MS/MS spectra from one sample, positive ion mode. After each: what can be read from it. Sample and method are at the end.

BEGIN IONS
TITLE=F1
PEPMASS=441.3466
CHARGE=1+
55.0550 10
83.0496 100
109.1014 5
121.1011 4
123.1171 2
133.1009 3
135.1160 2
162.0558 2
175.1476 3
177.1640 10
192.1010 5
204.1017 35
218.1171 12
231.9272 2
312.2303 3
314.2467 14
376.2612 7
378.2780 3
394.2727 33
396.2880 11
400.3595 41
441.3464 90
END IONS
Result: C28H45N2O2+; most likely C28H44N2O2 as [M+H]+. No structure assigned. Class: Steroids and steroid derivatives. Observed at 6.8 min.
Annotated peaks: m/z 55.0550 C4H7+; m/z 83.0496 C5H7O+; m/z 109.1014 C8H13+; m/z 177.1640 C13H21+; m/z 192.1010 C11H14NO2+; m/z 204.1017 C12H14NO2+; m/z 218.1171 C13H16NO2+; m/z 314.2467 C21H32NO+; m/z 441.3464 C28H45N2O2+ precursor
Ranked candidates for C28H44N2O2 [M+H]+: Pachysamine M, CC(C)=CC(=O)NC1=CCC2(C)C(CCC3C2CCC2(C)C3CCC2C(C)N(C)C)C1=O: 34%; CC=C(C)C(=O)NC1=CCC2(C)C(CCC3C2CCC2(C)C3CCC2C(C)N(C)C)C1=O: 11%; CNC(C)C1CCC2C1(C)CCC1C3(C)CCC(NC(=O)C=C(C)C)C(=O)C3=CCC12C: 4%; CNC(C)C1CCC2C3CCC4C(C=O)C(NC(=O)C=C(C)C)=CCC4(C)C3CCC12C: 3%; something else: 48%

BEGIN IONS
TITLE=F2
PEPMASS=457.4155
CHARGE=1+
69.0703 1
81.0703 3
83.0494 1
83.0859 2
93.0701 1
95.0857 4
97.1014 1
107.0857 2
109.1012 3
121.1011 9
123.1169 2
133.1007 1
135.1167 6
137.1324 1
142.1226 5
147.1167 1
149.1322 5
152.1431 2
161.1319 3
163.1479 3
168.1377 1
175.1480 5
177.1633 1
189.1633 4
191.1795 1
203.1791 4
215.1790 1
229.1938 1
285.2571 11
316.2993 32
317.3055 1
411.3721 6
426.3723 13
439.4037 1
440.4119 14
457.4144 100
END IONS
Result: C30H53N2O+; most likely C30H52N2O as [M+H]+. No structure assigned. Observed at 6.7 min.
Annotated peaks: m/z 81.0703 C6H9+; m/z 83.0859 C6H11+; m/z 95.0857 C7H11+; m/z 107.0857 C8H11+; m/z 109.1012 C8H13+; m/z 121.1011 C9H13+; m/z 123.1169 C9H15+; m/z 135.1167 C10H15+; m/z 142.1226 C8H16NO+; m/z 147.1167 C11H15+; m/z 149.1322 C11H17+; m/z 152.1431 C10H18N+; m/z 161.1319 C12H17+; m/z 163.1479 C12H19+; m/z 175.1480 C13H19+; m/z 177.1633 C13H21+; m/z 189.1633 C14H21+; m/z 203.1791 C15H23+; m/z 285.2571 C21H33+; m/z 316.2993 C22H38N+; m/z 411.3721 C28H47N2+ loss of C2H6O; m/z 426.3723 C29H48NO+ loss of CH5N; m/z 440.4119 C30H52N2+•; m/z 457.4144 C30H53N2O+ precursor

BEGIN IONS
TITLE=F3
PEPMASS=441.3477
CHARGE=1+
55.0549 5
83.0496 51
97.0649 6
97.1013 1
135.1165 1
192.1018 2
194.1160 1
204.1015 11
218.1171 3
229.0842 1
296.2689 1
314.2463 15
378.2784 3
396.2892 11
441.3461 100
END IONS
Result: C28H45N2O2+; most likely C28H44N2O2 as [M+H]+. No structure assigned. Class: Steroids and steroid derivatives. Observed at 6.6 min.
Annotated peaks: m/z 55.0549 C4H7+; m/z 83.0496 C5H7O+; m/z 97.0649 C6H9O+; m/z 192.1018 C11H14NO2+; m/z 204.1015 C12H14NO2+; m/z 218.1171 C13H16NO2+; m/z 378.2784 C26H36NO+ loss of C2H9NO; m/z 396.2892 C26H38NO2+ loss of C2H7N; m/z 441.3461 C28H45N2O2+ precursor
Ranked candidates for C28H44N2O2 [M+H]+: Pachysamine M, CC(C)=CC(=O)NC1=CCC2(C)C(CCC3C2CCC2(C)C3CCC2C(C)N(C)C)C1=O: 17%; CC=C(C)C(=O)NC1=CCC2(C)C(CCC3C2CCC2(C)C3CCC2C(C)N(C)C)C1=O: 16%; something else: 67%

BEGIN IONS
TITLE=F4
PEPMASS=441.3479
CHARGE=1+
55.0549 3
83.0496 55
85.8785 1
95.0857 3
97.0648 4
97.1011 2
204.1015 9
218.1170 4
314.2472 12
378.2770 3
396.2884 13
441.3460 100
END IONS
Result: C28H45N2O2+; most likely C28H44N2O2 as [M+H]+. No structure assigned. Class: Steroids and steroid derivatives. Observed at 6.7 min.
Annotated peaks: m/z 55.0549 C4H7+; m/z 83.0496 C5H7O+; m/z 95.0857 C7H11+; m/z 97.0648 C6H9O+; m/z 97.1011 C7H13+; m/z 204.1015 C12H14NO2+; m/z 218.1170 C13H16NO2+; m/z 314.2472 C21H32NO+; m/z 396.2884 C26H38NO2+ loss of C2H7N; m/z 441.3460 C28H45N2O2+ precursor
Ranked candidates for C28H44N2O2 [M+H]+: Pachysamine M, CC(C)=CC(=O)NC1=CCC2(C)C(CCC3C2CCC2(C)C3CCC2C(C)N(C)C)C1=O: 17%; CC=C(C)C(=O)NC1=CCC2(C)C(CCC3C2CCC2(C)C3CCC2C(C)N(C)C)C1=O: 16%; something else: 67%

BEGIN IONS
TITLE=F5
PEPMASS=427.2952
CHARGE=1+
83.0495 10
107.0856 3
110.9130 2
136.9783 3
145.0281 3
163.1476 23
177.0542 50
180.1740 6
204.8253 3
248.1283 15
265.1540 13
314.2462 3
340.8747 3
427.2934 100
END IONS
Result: C26H39N2O3+; most likely C26H38N2O3 as [M+H]+. No structure assigned. Class: Cinnamic acids and derivatives. Observed at 6.8 min.
Annotated peaks: m/z 83.0495 C5H7O+; m/z 107.0856 C8H11+; m/z 145.0281 C9H5O2+; m/z 163.1476 C12H19+; m/z 177.0542 C10H9O3+; m/z 180.1740 C12H22N+; m/z 248.1283 C14H18NO3+; m/z 265.1540 C14H21N2O3+; m/z 427.2934 C26H39N2O3+ precursor
Ranked candidates for C26H38N2O3 [M+H]+: COc1cc(C=CC(=O)NCCCCNC23CC4CC(C)(CC(C)(C4)C2)C3)ccc1O: 60%; something else: 40%

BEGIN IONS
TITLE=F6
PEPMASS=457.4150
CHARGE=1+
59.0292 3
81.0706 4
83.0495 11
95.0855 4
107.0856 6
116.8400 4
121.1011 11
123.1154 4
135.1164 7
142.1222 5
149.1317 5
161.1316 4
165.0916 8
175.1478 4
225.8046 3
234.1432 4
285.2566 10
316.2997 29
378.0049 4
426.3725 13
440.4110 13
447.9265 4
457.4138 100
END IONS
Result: C30H53N2O+; most likely C30H52N2O as [M+H]+. No structure assigned. Observed at 6.7 min.
Annotated peaks: m/z 81.0706 C6H9+; m/z 83.0495 C5H7O+; m/z 95.0855 C7H11+; m/z 107.0856 C8H11+; m/z 121.1011 C9H13+; m/z 135.1164 C10H15+; m/z 142.1222 C8H16NO+; m/z 149.1317 C11H17+; m/z 161.1316 C12H17+; m/z 175.1478 C13H19+; m/z 285.2566 C21H33+; m/z 316.2997 C22H38N+; m/z 426.3725 C29H48NO+ loss of CH5N; m/z 440.4110 C30H52N2+•; m/z 457.4138 C30H53N2O+ precursor

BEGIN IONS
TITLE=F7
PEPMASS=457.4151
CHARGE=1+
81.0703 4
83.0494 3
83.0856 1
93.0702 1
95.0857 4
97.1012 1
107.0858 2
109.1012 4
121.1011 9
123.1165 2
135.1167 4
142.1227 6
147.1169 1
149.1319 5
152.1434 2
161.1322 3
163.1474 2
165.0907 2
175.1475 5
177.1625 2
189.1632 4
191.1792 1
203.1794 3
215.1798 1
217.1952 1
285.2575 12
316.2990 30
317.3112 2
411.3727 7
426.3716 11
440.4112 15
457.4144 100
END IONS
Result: C30H53N2O+; most likely C30H52N2O as [M+H]+. No structure assigned. Observed at 6.7 min.
Annotated peaks: m/z 81.0703 C6H9+; m/z 83.0494 C5H7O+; m/z 83.0856 C6H11+; m/z 93.0702 C7H9+; m/z 95.0857 C7H11+; m/z 107.0858 C8H11+; m/z 109.1012 C8H13+; m/z 121.1011 C9H13+; m/z 123.1165 C9H15+; m/z 135.1167 C10H15+; m/z 142.1227 C8H16NO+; m/z 149.1319 C11H17+; m/z 152.1434 C10H18N+; m/z 161.1322 C12H17+; m/z 163.1474 C12H19+; m/z 175.1475 C13H19+; m/z 189.1632 C14H21+; m/z 203.1794 C15H23+; m/z 285.2575 C21H33+; m/z 316.2990 C22H38N+; m/z 411.3727 C28H47N2+ loss of C2H6O; m/z 426.3716 C29H48NO+ loss of CH5N; m/z 440.4112 C30H52N2+•; m/z 457.4144 C30H53N2O+ precursor

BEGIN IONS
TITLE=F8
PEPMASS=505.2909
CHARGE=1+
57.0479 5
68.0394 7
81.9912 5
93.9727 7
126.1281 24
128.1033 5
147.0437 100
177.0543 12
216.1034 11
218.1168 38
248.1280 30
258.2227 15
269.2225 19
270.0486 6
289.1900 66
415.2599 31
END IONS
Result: No annotation. Observed at 6.7 min.

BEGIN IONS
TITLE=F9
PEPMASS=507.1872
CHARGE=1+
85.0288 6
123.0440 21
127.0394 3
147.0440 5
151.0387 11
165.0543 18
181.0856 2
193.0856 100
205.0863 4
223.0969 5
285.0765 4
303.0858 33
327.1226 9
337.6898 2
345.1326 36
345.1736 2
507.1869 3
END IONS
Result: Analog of Catechin 3-O-glucose (OCC1OC(OC2Cc3c(O)cc(O)cc3OC2c2ccc(O)c(O)c2)C(O)C(O)C1O); mass difference +54.0470, +C4H6. Likely C25H30O11, observed as [M+H]+. The link is tentative. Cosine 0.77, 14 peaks. Observed at 6.7 min.
Annotated peaks: m/z 85.0288 C4H5O2+; m/z 123.0440 C7H7O2+; m/z 127.0394 C6H7O3+; m/z 147.0440 C9H7O2+; m/z 151.0387 C8H7O3+; m/z 165.0543 C9H9O3+; m/z 181.0856 C10H13O3+; m/z 193.0856 C11H13O3+; m/z 205.0863 C12H13O3+; m/z 223.0969 C12H15O4+; m/z 327.1226 C19H19O5+; m/z 345.1326 C19H21O6+; m/z 507.1869 C25H31O11+ precursor

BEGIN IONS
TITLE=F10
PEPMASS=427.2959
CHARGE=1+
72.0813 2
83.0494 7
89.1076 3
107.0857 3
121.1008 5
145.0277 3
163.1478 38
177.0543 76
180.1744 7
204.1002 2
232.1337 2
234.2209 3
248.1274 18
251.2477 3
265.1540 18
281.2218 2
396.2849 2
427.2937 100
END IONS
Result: C26H39N2O3+; most likely C26H38N2O3 as [M+H]+. No structure assigned. Class: Cinnamic acids and derivatives. Observed at 6.7 min.
Annotated peaks: m/z 83.0494 C5H7O+; m/z 121.1008 C9H13+; m/z 145.0277 C9H5O2+; m/z 163.1478 C12H19+; m/z 177.0543 C10H9O3+; m/z 180.1744 C12H22N+; m/z 248.1274 C14H18NO3+; m/z 251.2477 C16H31N2+; m/z 265.1540 C14H21N2O3+; m/z 427.2937 C26H39N2O3+ precursor
Ranked candidates for C26H38N2O3 [M+H]+: COc1cc(C=CC(=O)NCCCCNC23CC4CC(C)(CC(C)(C4)C2)C3)ccc1O: 61%; something else: 39%

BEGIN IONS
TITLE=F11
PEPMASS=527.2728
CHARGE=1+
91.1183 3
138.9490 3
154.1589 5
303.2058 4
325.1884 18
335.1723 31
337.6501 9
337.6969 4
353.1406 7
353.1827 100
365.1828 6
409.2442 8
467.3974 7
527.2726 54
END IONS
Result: Unassigned. Observed at 6.7 min.

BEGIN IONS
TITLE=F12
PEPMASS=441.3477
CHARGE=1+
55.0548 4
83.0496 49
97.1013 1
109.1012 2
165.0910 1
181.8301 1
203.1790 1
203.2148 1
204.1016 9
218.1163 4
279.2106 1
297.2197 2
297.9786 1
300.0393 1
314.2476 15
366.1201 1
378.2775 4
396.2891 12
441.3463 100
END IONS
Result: C28H45N2O2+; most likely C28H44N2O2 as [M+H]+. No structure assigned. Observed at 6.6 min.
Annotated peaks: m/z 55.0548 C4H7+; m/z 83.0496 C5H7O+; m/z 204.1016 C12H14NO2+; m/z 314.2476 C21H32NO+; m/z 396.2891 C26H38NO2+ loss of C2H7N; m/z 441.3463 C28H45N2O2+ precursor
Ranked candidates for C28H44N2O2 [M+H]+: Pachysamine M, CC(C)=CC(=O)NC1=CCC2(C)C(CCC3C2CCC2(C)C3CCC2C(C)N(C)C)C1=O: 17%; CC=C(C)C(=O)NC1=CCC2(C)C(CCC3C2CCC2(C)C3CCC2C(C)N(C)C)C1=O: 16%; something else: 67%

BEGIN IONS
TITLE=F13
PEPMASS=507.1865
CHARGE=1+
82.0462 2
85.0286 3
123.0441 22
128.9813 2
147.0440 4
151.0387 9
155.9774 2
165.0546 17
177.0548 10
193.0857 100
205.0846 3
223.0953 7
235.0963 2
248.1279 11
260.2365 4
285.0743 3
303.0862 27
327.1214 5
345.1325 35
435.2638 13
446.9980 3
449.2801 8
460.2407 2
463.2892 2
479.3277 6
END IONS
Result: Composition C25H31O11+; not identified further. Observed at 6.7 min.
Annotated peaks: m/z 123.0441 C7H7O2+; m/z 147.0440 C9H7O2+; m/z 151.0387 C8H7O3+; m/z 165.0546 C9H9O3+; m/z 177.0548 C10H9O3+; m/z 193.0857 C11H13O3+; m/z 303.0862 C16H15O6+; m/z 345.1325 C19H21O6+

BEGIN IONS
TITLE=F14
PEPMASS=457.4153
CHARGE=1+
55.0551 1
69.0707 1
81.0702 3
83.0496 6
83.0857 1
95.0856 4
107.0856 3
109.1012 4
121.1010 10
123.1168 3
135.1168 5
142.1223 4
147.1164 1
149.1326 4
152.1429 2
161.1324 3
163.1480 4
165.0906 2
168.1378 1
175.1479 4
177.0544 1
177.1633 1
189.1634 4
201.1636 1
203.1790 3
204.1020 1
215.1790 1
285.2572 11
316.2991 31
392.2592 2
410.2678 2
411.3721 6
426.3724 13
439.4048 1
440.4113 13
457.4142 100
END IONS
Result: C30H53N2O+; most likely C30H52N2O as [M+H]+. No structure assigned. Observed at 6.6 min.
Annotated peaks: m/z 81.0702 C6H9+; m/z 83.0496 C5H7O+; m/z 95.0856 C7H11+; m/z 107.0856 C8H11+; m/z 109.1012 C8H13+; m/z 121.1010 C9H13+; m/z 123.1168 C9H15+; m/z 135.1168 C10H15+; m/z 142.1223 C8H16NO+; m/z 147.1164 C11H15+; m/z 149.1326 C11H17+; m/z 152.1429 C10H18N+; m/z 161.1324 C12H17+; m/z 163.1480 C12H19+; m/z 175.1479 C13H19+; m/z 177.1633 C13H21+; m/z 189.1634 C14H21+; m/z 203.1790 C15H23+; m/z 215.1790 C16H23+; m/z 285.2572 C21H33+; m/z 316.2991 C22H38N+; m/z 411.3721 C28H47N2+ loss of C2H6O; m/z 426.3724 C29H48NO+ loss of CH5N; m/z 440.4113 C30H52N2+•; m/z 457.4142 C30H53N2O+ precursor

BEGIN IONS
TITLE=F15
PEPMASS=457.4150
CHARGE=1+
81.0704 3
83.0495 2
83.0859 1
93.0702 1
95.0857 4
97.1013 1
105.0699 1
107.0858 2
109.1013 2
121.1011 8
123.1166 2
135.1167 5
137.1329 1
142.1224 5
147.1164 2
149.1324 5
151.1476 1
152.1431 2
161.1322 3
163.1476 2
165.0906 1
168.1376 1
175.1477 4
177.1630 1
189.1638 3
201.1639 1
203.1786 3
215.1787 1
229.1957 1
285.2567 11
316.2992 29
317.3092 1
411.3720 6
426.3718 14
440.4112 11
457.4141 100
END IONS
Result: C30H53N2O+; most likely C30H52N2O as [M+H]+. No structure assigned. Observed at 6.7 min.
Annotated peaks: m/z 81.0704 C6H9+; m/z 83.0495 C5H7O+; m/z 83.0859 C6H11+; m/z 95.0857 C7H11+; m/z 107.0858 C8H11+; m/z 109.1013 C8H13+; m/z 121.1011 C9H13+; m/z 123.1166 C9H15+; m/z 135.1167 C10H15+; m/z 142.1224 C8H16NO+; m/z 147.1164 C11H15+; m/z 149.1324 C11H17+; m/z 152.1431 C10H18N+; m/z 161.1322 C12H17+; m/z 163.1476 C12H19+; m/z 175.1477 C13H19+; m/z 189.1638 C14H21+; m/z 203.1786 C15H23+; m/z 215.1787 C16H23+; m/z 229.1957 C17H25+; m/z 285.2567 C21H33+; m/z 316.2992 C22H38N+; m/z 411.3720 C28H47N2+ loss of C2H6O; m/z 426.3718 C29H48NO+ loss of CH5N; m/z 440.4112 C30H52N2+•; m/z 457.4141 C30H53N2O+ precursor

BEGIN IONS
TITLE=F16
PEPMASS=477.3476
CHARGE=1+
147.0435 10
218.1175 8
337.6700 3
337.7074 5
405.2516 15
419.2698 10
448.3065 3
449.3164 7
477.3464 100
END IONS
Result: Unassigned. Observed at 6.7 min.

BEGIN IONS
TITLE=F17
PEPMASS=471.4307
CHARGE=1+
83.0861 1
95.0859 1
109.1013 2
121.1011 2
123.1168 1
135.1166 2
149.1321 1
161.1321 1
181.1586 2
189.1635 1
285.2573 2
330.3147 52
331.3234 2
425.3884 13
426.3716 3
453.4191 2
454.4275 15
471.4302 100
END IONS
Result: C31H55N2O+; most likely C31H54N2O as [M+H]+. No structure assigned. Observed at 6.8 min.
Annotated peaks: m/z 121.1011 C9H13+; m/z 330.3147 C23H40N+; m/z 425.3884 C29H49N2+ loss of C2H6O; m/z 426.3716 C29H48NO+ loss of C2H7N; m/z 454.4275 C31H54N2+•; m/z 471.4302 C31H55N2O+ precursor
Ranked candidates for C31H54N2O [M+H]+: CC(=CC(=O)N(C)C1CCC2(C)C(CCC3C2CCC2(C)C3CCC2C(C)N(C)C)C1)C(C)C: 37%; CC(C)C1CC[N+]([O-])=C1CC(C)C1CCC2C3CCC4CC(N(C)C)CCC4(C)C3CCC12C (in silico): 3%; something else: 60%

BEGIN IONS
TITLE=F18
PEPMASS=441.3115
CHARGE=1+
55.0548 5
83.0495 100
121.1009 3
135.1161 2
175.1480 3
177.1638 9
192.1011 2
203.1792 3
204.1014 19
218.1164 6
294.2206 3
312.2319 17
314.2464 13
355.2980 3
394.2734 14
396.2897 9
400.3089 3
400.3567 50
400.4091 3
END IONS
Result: Unassigned. Observed at 6.7 min.

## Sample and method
Sample origin: Sarcococca ruscifolia
MS platform: Orbitrap Fusion
Sample: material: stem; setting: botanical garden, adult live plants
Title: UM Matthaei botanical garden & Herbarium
